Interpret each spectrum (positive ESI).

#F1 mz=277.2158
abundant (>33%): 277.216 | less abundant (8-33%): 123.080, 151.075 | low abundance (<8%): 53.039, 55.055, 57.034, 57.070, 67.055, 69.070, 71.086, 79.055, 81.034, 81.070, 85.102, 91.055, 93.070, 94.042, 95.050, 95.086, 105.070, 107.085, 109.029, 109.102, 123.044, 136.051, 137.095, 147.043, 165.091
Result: The ion is C18H29O2+. Collision energy 27.5.
Peak assignments: 277.216: C18H29O2+ (precursor); 165.091: C10H13O2+ (loss of C8H16); 151.075: C9H11O2+ (loss of C9H18); 137.095: C9H13O+ (loss of C9H16O); 123.080: C8H11O+ (loss of C10H18O); 123.044: C7H7O2+ (loss of C11H22); 109.102: C8H13+ (loss of C10H16O2); 109.029: C6H5O2+ (loss of C12H24); 107.085: C8H11+ (loss of C10H18O2); 105.070: C8H9+ (loss of C10H20O2); 95.086: C7H11+ (loss of C11H18O2); 95.050: C6H7O+ (loss of C12H22O); 94.042: C6H6O+•; 93.070: C7H9+ (loss of C11H20O2); 91.055: C7H7+ (loss of C11H22O2); 85.102: C6H13+ (loss of C12H16O2); 81.070: C6H9+ (loss of C12H20O2); 81.034: C5H5O+ (loss of C13H24O); 79.055: C6H7+ (loss of C12H22O2); 71.086: C5H11+; 69.070: C5H9+; 67.055: C5H7+; 57.070: C4H9+; 57.034: C3H5O+; 55.055: C4H7+; 53.039: C4H5+

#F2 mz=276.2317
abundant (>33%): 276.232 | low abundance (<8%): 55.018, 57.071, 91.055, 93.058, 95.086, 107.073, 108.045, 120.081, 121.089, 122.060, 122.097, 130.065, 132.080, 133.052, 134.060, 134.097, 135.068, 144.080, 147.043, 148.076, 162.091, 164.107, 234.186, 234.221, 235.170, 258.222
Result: Likely formula C18H29NO ([M+H]+, ion C18H30NO+). Collision energy 27.5.
Peak assignments: 276.232: C18H30NO+ (precursor); 258.222: C18H28N+ (loss of H2O); 234.186: C15H24NO+ (loss of C3H6); 164.107: C10H14NO+ (loss of C8H16); 162.091: C10H12NO+ (loss of C8H18); 148.076: C9H10NO+ (loss of C9H20); 144.080: C10H10N+ (loss of C8H20O); 135.068: C8H9NO+•; 134.097: C9H12N+ (loss of C9H18O); 134.060: C8H8NO+ (loss of C10H22); 132.080: C9H10N+ (loss of C9H20O); 130.065: C9H8N+ (loss of C9H22O); 122.097: C8H12N+ (loss of C10H18O); 122.060: C7H8NO+ (loss of C11H22); 121.089: C8H11N+•; 120.081: C8H10N+ (loss of C10H20O); 108.045: C6H6NO+ (loss of C12H24); 107.073: C7H9N+•; 95.086: C7H11+ (loss of C11H19NO); 93.058: C6H7N+•; 91.055: C7H7+ (loss of C11H23NO); 57.071: C4H9+; 55.018: C3H3O+

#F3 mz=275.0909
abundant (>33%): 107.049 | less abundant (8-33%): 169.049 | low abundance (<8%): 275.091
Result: Level 2: phloretin | C15H14O5 | [M+H]+ | O=C(CCc1ccc(O)cc1)c1c(O)cc(O)cc1O. Belongs to Phenylpropanoids and polyketides / Linear 1,3-diarylpropanoids. Collision energy 27.5.
Peak assignments: 275.091: C15H15O5+ (precursor); 169.049: C8H9O4+ (*CC(=O)c1c(O)cc(O)cc1O); 107.049: C7H7O+ hydroxybenzyl

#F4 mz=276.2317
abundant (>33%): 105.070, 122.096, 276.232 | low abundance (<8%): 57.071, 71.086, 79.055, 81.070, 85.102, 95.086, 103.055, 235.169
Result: Putatively phenylethylamide 275 (C18H29NO, [M+H]+): CCCCCCCCCC(=O)NCCc1ccccc1. (Fatty Acyls). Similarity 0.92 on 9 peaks. Collision energy 27.5.
Peak assignments: 276.232: C18H30NO+ (precursor); 122.096: C8H12N+ (*NCCc1ccccc1); 105.070: C8H9+ (loss of C10H21NO); 103.055: C8H7+ (loss of C10H23NO); 95.086: C7H11+ (loss of C11H19NO); 85.102: C6H13+ (loss of C12H17NO); 81.070: C6H9+ (loss of C12H21NO); 71.086: C5H11+ (*CCCCC); 57.071: C4H9+ (*CCCC)

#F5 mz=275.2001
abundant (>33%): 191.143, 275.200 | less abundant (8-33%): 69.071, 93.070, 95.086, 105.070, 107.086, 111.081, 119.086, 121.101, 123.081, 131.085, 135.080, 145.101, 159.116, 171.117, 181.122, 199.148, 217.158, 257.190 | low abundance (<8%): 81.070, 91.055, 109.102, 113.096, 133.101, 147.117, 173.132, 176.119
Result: The ion is C18H27O2+. Collision energy 27.5.
Peak assignments: 275.200: C18H27O2+ (precursor); 257.190: C18H25O+ (loss of H2O); 217.158: C15H21O+ (loss of C3H6O); 199.148: C15H19+ (loss of C3H8O2); 191.143: C13H19O+ (loss of C5H8O); 181.122: C11H17O2+ (loss of C7H10); 173.132: C13H17+ (loss of C5H10O2); 171.117: C13H15+ (loss of C5H12O2); 159.116: C12H15+ (loss of C6H12O2); 147.117: C11H15+ (loss of C7H12O2); 145.101: C11H13+ (loss of C7H14O2); 135.080: C9H11O+ (loss of C9H16O); 133.101: C10H13+ (loss of C8H14O2); 131.085: C10H11+ (loss of C8H16O2); 123.081: C8H11O+ (loss of C10H16O); 121.101: C9H13+ (loss of C9H14O2); 119.086: C9H11+ (loss of C9H16O2); 113.096: C7H13O+ (loss of C11H14O); 111.081: C7H11O+ (loss of C11H16O); 109.102: C8H13+ (loss of C10H14O2); 107.086: C8H11+ (loss of C10H16O2); 105.070: C8H9+ (loss of C10H18O2); 95.086: C7H11+ (loss of C11H16O2); 93.070: C7H9+ (loss of C11H18O2); 91.055: C7H7+ (loss of C11H20O2); 81.070: C6H9+ (loss of C12H18O2); 69.071: C5H9+
Structure candidates for C18H26O2 [M+H]+, most likely first: CC(=O)C=CC=C(C)C=CC12OC1(C)CCCC2(C)C, p=0.36; CC(=O)CCC=C(C)C=CC1=C(C)C(=O)CCC1(C)C, p=0.17; CC(=O)CCC=C(C)C=CC1C(C)=CC(=O)CC1(C)C, p=0.04; CC(=O)C=CC1(C)C(C)CCC2(C)C(C)=CC(=O)CC21, p=0.04; something else, p=0.39

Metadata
Organism listed for the study: Houttuynia cordata
Instrument: Q Exactive
Dataset: Reference metabolome of Houttuynia cordata, several tissues, redundant spectra removed
